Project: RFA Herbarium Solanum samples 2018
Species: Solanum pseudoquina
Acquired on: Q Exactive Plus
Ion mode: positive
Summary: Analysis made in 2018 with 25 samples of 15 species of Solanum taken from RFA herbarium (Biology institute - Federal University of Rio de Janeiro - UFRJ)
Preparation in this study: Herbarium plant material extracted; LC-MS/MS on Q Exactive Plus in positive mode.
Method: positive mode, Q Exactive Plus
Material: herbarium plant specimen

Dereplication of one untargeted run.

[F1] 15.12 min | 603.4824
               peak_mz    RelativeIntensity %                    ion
               67.0546                     13                C5H7+
               69.0703                     11                C5H9+
               81.0703                     24                C6H9+
               83.0859                      9               C6H11+
               95.0858                     34               C7H11+
               97.1012                     11               C7H13+
              109.1012                     23               C8H13+
              121.1012                     19               C9H13+
              123.1166                     15               C9H15+
              135.1167                     19              C10H15+
              147.1164                     12              C11H15+
              217.1937                     10
              235.2052                     12             C16H27O+
              261.2203                     24             C18H29O+
              279.2311                    100            C18H31O2+
              297.2420                     46            C18H33O3+
              315.2519                     15            C18H35O4+
              513.4302                     16 C34H57O3+ loss of H10O5
              531.4376                     43
              549.4509                     73 C34H61O5+ loss of 3 H2O
              567.4623                     23 C34H63O6+ loss of 2 H2O
              585.4733                     22 C34H65O7+ loss of H2O
Which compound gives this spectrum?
Ion C34H67O8+, likely [M+H]+ of C34H66O8; structure open. (p = 0.93)

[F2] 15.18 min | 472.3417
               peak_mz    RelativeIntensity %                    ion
              140.1068                      7             C8H14NO+
              147.1172                      3
              159.1167                      2
              161.1326                     10              C12H17+
              164.1070                      2
              178.1223                      6            C11H16NO+
              255.2103                     17              C19H27+
              273.2206                     52             C19H29O+
              394.3107                      5 C27H40NO+ loss of C2H6O3
              412.3199                     80 C27H42NO2+ loss of C2H4O2
              472.3413                    100 C29H46NO4+ (precursor)
Annotation?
Composition C29H46NO4+; not identified further. Class: Steroids and steroid derivatives. (p = 1.00)

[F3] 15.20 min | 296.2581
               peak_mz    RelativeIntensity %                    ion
               57.0705                      7                C4H9+
               67.0547                      6                C5H7+
               69.0703                      7                C5H9+
               71.0859                      5               C5H11+
               81.0702                     13                C6H9+
               95.0858                     14               C7H11+
               99.0806                      7              C6H11O+
              107.0860                      5               C8H11+
              109.1013                     12               C8H13+
              121.1011                      8               C9H13+
              123.1167                      8               C9H15+
              127.1117                     15              C8H15O+
              135.1165                      9              C10H15+
              137.1324                      5              C10H17+
              139.1114                     16              C9H15O+
              184.1329                      6           C10H18NO2+
              243.2105                      7 C18H27+ loss of 2 H2O + NH3
              251.2360                      9 C17H31O+ loss of CH3NO
              261.2206                     16 C18H29O+ loss of H2O + NH3
              278.2184                      7
              279.2312                    100 C18H31O2+ loss of NH3
              296.2578                     73 C18H34NO2+ (precursor)
What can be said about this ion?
Composition C18H34NO2+; not identified further. (p = 1.00)

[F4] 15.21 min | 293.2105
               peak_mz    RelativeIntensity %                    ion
               69.0703                      5                C5H9+
               71.0859                      6               C5H11+
               81.0702                      8                C6H9+
               93.0701                      9                C7H9+
               95.0857                      7               C7H11+
               99.0806                      7              C6H11O+
              105.0700                      6                C8H9+
              107.0855                      9               C8H11+
              119.0854                      9               C9H11+
              121.1011                     10               C9H13+
              133.1010                     12              C10H13+
              135.0801                     13              C9H11O+
              139.1115                      5              C9H15O+
              147.1165                      6              C11H15+
              159.1164                      4              C12H15+
              161.0957                      5             C11H13O+
              177.1270                     12             C12H17O+
              203.1273                      7
              247.2050                      4 C17H27O+ loss of CH2O2
              257.1888                      6 C18H25O+ loss of 2 H2O
              275.1999                    100 C18H27O2+ loss of H2O
              293.2137                     19 C18H29O3+ (precursor)
Identity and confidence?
Composition C18H29O3+; not identified further. (p = 0.99)

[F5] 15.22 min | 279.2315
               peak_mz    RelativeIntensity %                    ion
               67.0547                     42                C5H7+
               69.0703                      7                C5H9+
               81.0702                     74                C6H9+
               83.0858                      7               C6H11+
               95.0857                     82               C7H11+
              109.1012                     36               C8H13+
              121.1010                      7               C9H13+
              123.1167                     34               C9H15+
              135.1168                      7              C10H15+
              137.1322                     28              C10H17+
              149.1321                      6              C11H17+
              151.1478                     10              C11H19+
              173.1321                     11
              181.1221                      6 C11H17O2+ loss of C7H14
              187.1479                      5
              191.1421                      5 C13H19O+ loss of C5H12O
              195.1377                      6 C12H19O2+ loss of C6H12
              209.1532                     11 C13H21O2+ loss of C5H10
              223.1684                      8 C14H23O2+ loss of C4H8
              243.2103                      5 C18H27+ loss of 2 H2O
              261.2207                      7 C18H29O+ loss of H2O
              279.2311                    100 C18H31O2+ (precursor)
Best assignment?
Composition C18H31O2+; not identified further. (p = 1.00)

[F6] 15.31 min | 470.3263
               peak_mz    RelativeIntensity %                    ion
               96.9953                      2
              107.0858                      3               C8H11+
              109.1015                      3               C8H13+
              121.1010                      4               C9H13+
              140.1068                     37             C8H14NO+
              145.1010                      2
              147.1166                      3              C11H15+
              157.1007                      4              C12H13+
              159.1165                      2
              164.1065                      2
              171.1166                      2
              175.1111                      2
              189.1116                      2
              211.1490                      2
              253.1947                     25              C19H25+
              255.2110                      2
              271.2051                     60             C19H27O+
              273.2203                      3             C19H29O+
              382.3113                      2
              410.3039                     41 C27H40NO2+ loss of C2H4O2
              434.3344                      3
              470.3259                    100 C29H44NO4+ (precursor)
Identity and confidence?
Composition C29H44NO4+; not identified further. Class: Steroids and steroid derivatives. (p = 1.00)

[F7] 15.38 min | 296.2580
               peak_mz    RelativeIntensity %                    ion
               57.0705                     27                C4H9+
               67.0546                     10                C5H7+
               69.0702                      9                C5H9+
               71.0860                     27               C5H11+
               81.0703                     28                C6H9+
               93.0700                      8                C7H9+
               95.0855                     14               C7H11+
              109.1012                      9               C8H13+
              121.1012                     24               C9H13+
              123.1165                     17               C9H15+
              135.1165                     10              C10H15+
              139.1115                     13              C9H15O+
              141.1271                     92              C9H17O+
              156.1381                     12             C9H18NO+
              183.1375                     25            C11H19O2+
              184.0193                     10
              233.2265                     14 C17H29+ loss of CH5NO2
              243.2100                      9 C18H27+ loss of 2 H2O + NH3
              251.2373                     12 C17H31O+ loss of CH3NO
              261.2203                     20 C18H29O+ loss of H2O + NH3
              279.2310                     95 C18H31O2+ loss of NH3
              296.2581                    100 C18H34NO2+ (precursor)
What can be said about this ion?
Composition C18H34NO2+; not identified further. (p = 1.00)

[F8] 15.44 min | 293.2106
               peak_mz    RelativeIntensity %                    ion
               67.0547                      5                C5H7+
               69.0704                     16                C5H9+
               79.0544                      4                C6H7+
               81.0702                      6                C6H9+
               93.0701                      5                C7H9+
               95.0494                      6               C6H7O+
              105.0699                      4                C8H9+
              107.0493                      5               C7H7O+
              107.0856                     10               C8H11+
              109.1013                      6               C8H13+
              119.0856                      6               C9H11+
              121.1013                      6               C9H13+
              125.0960                      5              C8H13O+
              133.1010                      8              C10H13+
              135.0802                      5              C9H11O+
              147.1165                      6              C11H15+
              149.0958                     17             C10H13O+
              189.1120                      9
              237.1482                     11 C14H21O3+ loss of C4H8
              257.1896                      9 C18H25O+ loss of 2 H2O
              275.2000                    100 C18H27O2+ loss of H2O
              293.2115                     57 C18H29O3+ (precursor)
What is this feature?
Composition C18H29O3+; not identified further. Class: Fatty Acyls. (p = 1.00)

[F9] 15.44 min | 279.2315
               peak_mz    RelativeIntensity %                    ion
               57.0706                      8                C4H9+
               67.0547                     20                C5H7+
               69.0704                     23                C5H9+
               81.0702                     30                C6H9+
               83.0859                     14               C6H11+
               93.0701                     12                C7H9+
               95.0858                     30               C7H11+
              107.0856                     13               C8H11+
              109.1013                     21               C8H13+
              113.0960                      7              C7H13O+
              121.1010                     15               C9H13+
              123.1166                     10               C9H15+
              135.1166                     22              C10H15+
              137.1321                      9              C10H17+
              149.0230                     20
              149.0958                      6             C10H13O+
              149.1323                      6              C11H17+
              153.1271                     39             C10H17O+
              233.2261                      9 C17H29+ loss of CH2O2
              243.2102                      9 C18H27+ loss of 2 H2O
              261.2205                     21 C18H29O+ loss of H2O
              279.2310                    100 C18H31O2+ (precursor)
What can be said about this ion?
Composition C18H31O2+; not identified further. (p = 1.00)

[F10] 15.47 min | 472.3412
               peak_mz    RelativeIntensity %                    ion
              140.1067                     33             C8H14NO+
              147.1165                      3
              159.1167                      2
              161.1322                     10              C12H17+
              255.2102                     16              C19H27+
              273.2206                     73             C19H29O+
              384.3251                      2
              412.3200                     43 C27H42NO2+ loss of C2H4O2
              472.3411                    100 C29H46NO4+ (precursor)
Identity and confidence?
Composition C29H46NO4+; not identified further. Class: Steroids and steroid derivatives. (p = 1.00)

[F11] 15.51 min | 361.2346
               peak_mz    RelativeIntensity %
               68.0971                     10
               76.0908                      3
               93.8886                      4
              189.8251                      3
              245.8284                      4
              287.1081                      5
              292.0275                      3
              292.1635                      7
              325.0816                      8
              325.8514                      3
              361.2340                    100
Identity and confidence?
Unknown.

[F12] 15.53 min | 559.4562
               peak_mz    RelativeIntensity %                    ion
               69.0703                     11                C5H9+
               81.0701                     16                C6H9+
               83.0859                     12               C6H11+
               95.0857                     22               C7H11+
               97.1011                     16               C7H13+
              107.0856                      9               C8H11+
              109.1011                     13               C8H13+
              111.1169                     11               C8H15+
              121.1011                     27               C9H13+
              123.1167                     10               C9H15+
              133.1008                      8              C10H13+
              135.1166                     22              C10H15+
              147.1163                      8              C11H15+
              161.1322                      9              C12H17+
              217.1945                     36              C16H25+
              235.2050                     43             C16H27O+
              253.2155                     36            C16H29O2+
              271.2266                     15            C16H31O3+
              487.4138                     28 C32H55O3+ loss of H8O4
              505.4242                     83 C32H57O4+ loss of 3 H2O
              523.4348                    100 C32H59O5+ loss of 2 H2O
              541.4449                     14 C32H61O6+ loss of H2O
What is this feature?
Ion C32H63O7+, likely [M+H]+ of C32H62O7; structure open. Class: Fatty Acyls. (p = 0.98).
Chance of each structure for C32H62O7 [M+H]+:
- 0.10 O=C(O)CCCCCCCCC(O)CCCCCCOC(=O)CCCCCCCCC(O)CCCCCCO
- 0.06 O=C(O)CCCCCCCCC(CCCCCCO)OC(=O)CCCCCCCCC(O)CCCCCCO
- 0.84 none of these

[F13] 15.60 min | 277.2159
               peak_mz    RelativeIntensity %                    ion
               67.0547                      7                C5H7+
               71.0860                     14               C5H11+
               79.0546                      6                C6H7+
               81.0702                     14                C6H9+
               83.0858                      4               C6H11+
               91.0544                      4                C7H7+
               93.0701                     18                C7H9+
               95.0858                     10               C7H11+
               99.0806                     16              C6H11O+
              107.0855                     17               C8H11+
              109.1015                      4               C8H13+
              119.0855                      3               C9H11+
              121.1011                     22               C9H13+
              133.1009                      5              C10H13+
              135.1166                     31              C10H15+
              149.1321                     10              C11H17+
              151.1114                      5             C10H15O+
              161.1318                      6              C12H17+
              179.1426                     33 C12H19O+ loss of C6H10O
              221.1531                      4 C14H21O2+ loss of C4H8
              259.2047                      4 C18H27O+ loss of H2O
              277.2155                    100 C18H29O2+ (precursor)
Identity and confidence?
Composition C18H29O2+; not identified further. (p = 1.00)

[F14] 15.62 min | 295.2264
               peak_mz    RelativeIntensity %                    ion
               67.0547                      6                C5H7+
               71.0860                     22               C5H11+
               79.0546                      5                C6H7+
               81.0703                     14                C6H9+
               91.0545                      4                C7H7+
               93.0701                     13                C7H9+
               95.0858                     10               C7H11+
               99.0806                     26              C6H11O+
              107.0856                     10               C8H11+
              109.1013                      4
              121.1010                     20               C9H13+
              133.1008                      5              C10H13+
              135.1166                     29              C10H15+
              149.1322                      9              C11H17+
              151.1112                      7             C10H15O+
              161.1322                      7              C12H17+
              179.1426                    100             C12H19O+
              235.1685                      5 C15H23O2+ loss of C3H8O
              259.2048                      4
              277.2155                     86 C18H29O2+ loss of H2O
              278.1124                      5
              295.2287                      6 C18H31O3+ (precursor)
Annotation?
Ion C18H31O3+, likely [M+H]+ of C18H30O3; structure open. (p = 0.92)

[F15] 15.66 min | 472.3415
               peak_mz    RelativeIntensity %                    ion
               67.9733                      2
              140.1066                     33             C8H14NO+
              161.1320                     10              C12H17+
              163.1107                      1
              164.1071                      2
              255.2103                     17              C19H27+
              273.2206                     73             C19H29O+
              384.3238                      2
              412.3199                     37 C27H42NO2+ loss of C2H4O2
              472.3409                    100 C29H46NO4+ (precursor)
What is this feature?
Composition C29H46NO4+; not identified further. Class: Steroids and steroid derivatives. (p = 1.00)

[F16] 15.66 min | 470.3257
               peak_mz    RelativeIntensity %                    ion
              107.0856                      3               C8H11+
              109.1011                      4               C8H13+
              111.0503                      1
              121.1010                      5               C9H13+
              133.1012                      2
              140.1067                     43             C8H14NO+
              145.1007                      3              C11H13+
              147.1166                      3              C11H15+
              157.1009                      6              C12H13+
              159.1162                      3              C12H15+
              164.1060                      2
              171.1161                      2
              173.1327                      2
              175.1115                      2             C12H15O+
              197.1324                      2
              253.1944                     30              C19H25+
              255.2107                      2
              271.2050                     61             C19H27O+
              273.2208                      3             C19H29O+
              382.3084                      5
              410.3046                     57 C27H40NO2+ loss of C2H4O2
              470.3252                    100 C29H44NO4+ (precursor)
What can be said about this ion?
Composition C29H44NO4+; not identified further. (p = 1.00)

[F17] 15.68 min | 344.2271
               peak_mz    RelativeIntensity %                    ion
               89.0600                     53 C4H9O2+ (piece *CCOCCO)
              130.0861                      2
              133.0857                     44 C6H13O3+ (piece *CCOCCOCCO)
              177.1119                     13 C8H17O4+ (piece *CCOCCOCCOCCO)
              221.1380                      3
              327.2005                    100 C14H31O8+ loss of NH3
              344.2249                     11 C14H34NO8+ (precursor)
Annotation?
heptaethylene glycol, OCCOCCOCCOCCOCCOCCOCCO; C14H30O8, [M+NH4]+. No standard was run. Class: Organooxygen compounds. (p = 0.94).
Chance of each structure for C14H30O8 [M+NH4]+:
- 0.94 heptaethylene glycol, OCCOCCOCCOCCOCCOCCOCCO
- 0.06 none of these

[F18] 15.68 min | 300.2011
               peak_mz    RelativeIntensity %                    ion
               89.0600                     51 C4H9O2+ (piece *CCOCCO)
              107.0701                      2
              130.0857                      2
              133.0857                     41 C6H13O3+ (piece *CCOCCOCCO)
              177.1118                     14
              195.1227                      4
              276.8967                      3
              283.1744                    100 C12H27O7+ loss of NH3
              300.2003                      4 C12H30NO7+ (precursor)
Annotation?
Hexaethylene glycol, OCCOCCOCCOCCOCCOCCO; C12H26O7, [M+NH4]+. No standard was run. Class: Organooxygen compounds. (p = 0.93).
Chance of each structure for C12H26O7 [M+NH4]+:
- 0.93 Hexaethylene glycol, OCCOCCOCCOCCOCCOCCO
- 0.07 none of these

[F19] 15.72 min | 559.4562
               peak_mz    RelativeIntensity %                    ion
               69.0703                     12                C5H9+
               81.0701                     18                C6H9+
               83.0856                     14               C6H11+
               95.0857                     15               C7H11+
               97.1015                     18               C7H13+
              109.1011                     18               C8H13+
              111.1163                     11               C8H15+
              121.1010                     26               C9H13+
              133.1007                     10              C10H13+
              135.1165                     30              C10H15+
              137.1318                      8              C10H17+
              147.1167                      8              C11H15+
              149.1317                      8              C11H17+
              217.1943                     34              C16H25+
              235.2051                     51             C16H27O+
              253.2157                     42            C16H29O2+
              271.2260                     13            C16H31O3+
              469.4014                     10
              487.4134                     35 C32H55O3+ loss of H8O4
              505.4233                    100 C32H57O4+ loss of 3 H2O
              523.4348                     92 C32H59O5+ loss of 2 H2O
              541.4411                      9
Annotation?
Ion C32H63O7+, likely [M+H]+ of C32H62O7; structure open. Class: Fatty Acyls. (p = 0.98).
Chance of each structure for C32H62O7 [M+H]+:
- 0.10 O=C(O)CCCCCCCCC(O)CCCCCCOC(=O)CCCCCCCCC(O)CCCCCCO
- 0.06 O=C(O)CCCCCCCCC(CCCCCCO)OC(=O)CCCCCCCCC(O)CCCCCCO
- 0.84 none of these

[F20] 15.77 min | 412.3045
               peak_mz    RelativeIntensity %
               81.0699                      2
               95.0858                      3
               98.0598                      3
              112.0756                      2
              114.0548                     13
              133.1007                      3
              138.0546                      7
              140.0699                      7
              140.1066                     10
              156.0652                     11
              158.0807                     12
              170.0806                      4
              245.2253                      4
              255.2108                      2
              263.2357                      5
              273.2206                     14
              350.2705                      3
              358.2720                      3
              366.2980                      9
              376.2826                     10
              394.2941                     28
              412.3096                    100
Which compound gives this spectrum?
Unknown.

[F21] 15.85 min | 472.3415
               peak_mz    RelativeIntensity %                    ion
               96.9958                      2
              140.1067                     36             C8H14NO+
              161.1323                     12              C12H17+
              164.1068                      2
              255.2099                     15              C19H27+
              273.2206                     73             C19H29O+
              384.3253                      3
              412.3200                     39 C27H42NO2+ loss of C2H4O2
              412.3761                      2
              472.3412                    100 C29H46NO4+ (precursor)
Annotation?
Composition C29H46NO4+; not identified further. Class: Steroids and steroid derivatives. (p = 1.00)

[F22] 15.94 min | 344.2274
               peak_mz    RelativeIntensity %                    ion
               89.0600                     49 C4H9O2+ (piece *CCOCCO)
              133.0858                     42 C6H13O3+ (piece *CCOCCOCCO)
              177.1120                     12 C8H17O4+ (piece *CCOCCOCCOCCO)
              221.1380                      3
              283.1737                      3
              327.2005                    100 C14H31O8+ loss of NH3
Best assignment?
heptaethylene glycol, OCCOCCOCCOCCOCCOCCOCCO; C14H30O8, [M+NH4]+. No standard was run. Class: Organooxygen compounds. (p = 0.94).
Chance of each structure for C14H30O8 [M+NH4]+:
- 0.94 heptaethylene glycol, OCCOCCOCCOCCOCCOCCOCCO
- 0.06 none of these

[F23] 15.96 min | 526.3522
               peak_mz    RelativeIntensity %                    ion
              161.1323                      7              C12H17+
              194.1172                     25           C11H16NO2+
              255.2101                     11              C19H27+
              273.2206                     37             C19H29O+
              466.3305                    100 C30H44NO3+ loss of C2H4O2
              526.3515                     93 C32H48NO5+ (precursor)
Best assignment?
Tentative composition C32H48NO5+. (p = 0.88)

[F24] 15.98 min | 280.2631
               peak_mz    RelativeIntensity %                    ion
               57.0705                     10                C4H9+
               67.0547                      7                C5H7+
               69.0704                     13                C5H9+
               81.0702                     22                C6H9+
               83.0859                     13               C6H11+
               95.0858                     25               C7H11+
               97.1015                     10               C7H13+
              109.1012                     18               C8H13+
              114.0914                      7             C6H12NO+
              121.1011                      8               C9H13+
              123.1168                     12               C9H15+
              133.1010                      9              C10H13+
              135.1165                      9              C10H15+
              137.1325                      7              C10H17+
              147.1166                      8              C11H15+
              149.0228                      7
              150.0260                      7
              165.1634                      8              C12H21+
              179.1784                      9              C13H23+
              245.2259                     41 C18H29+ loss of H2O + NH3
              263.2364                     56 C18H31O+ loss of NH3
              280.2626                    100 C18H34NO+ (precursor)
Best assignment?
Composition C18H34NO+; not identified further. (p = 0.98)

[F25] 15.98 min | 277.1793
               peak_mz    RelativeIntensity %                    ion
               81.0701                      4                C6H9+
               95.0857                      3
              107.0857                      3
              109.1012                      3
              111.0441                     15              C6H7O2+
              121.1013                      4
              125.0593                      3
              135.1166                      6              C10H15+
              137.0594                    100              C8H9O2+
              137.1317                      3
              147.1165                      5              C11H15+
              149.0957                      4             C10H13O+
              161.0957                      6             C11H13O+
              163.1112                      3
              165.0908                      3
              175.1116                      5             C12H15O+
              203.1790                      9 C15H23+ loss of C2H2O3
              213.1632                      4
              221.1901                      3
              231.1739                     14 C16H23O+ loss of CH2O2
              249.1841                     15 C16H25O2+ loss of CO
              277.1794                     35 C17H25O3+ (precursor)
What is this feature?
Composition C17H25O3+; not identified further. (p = 1.00)
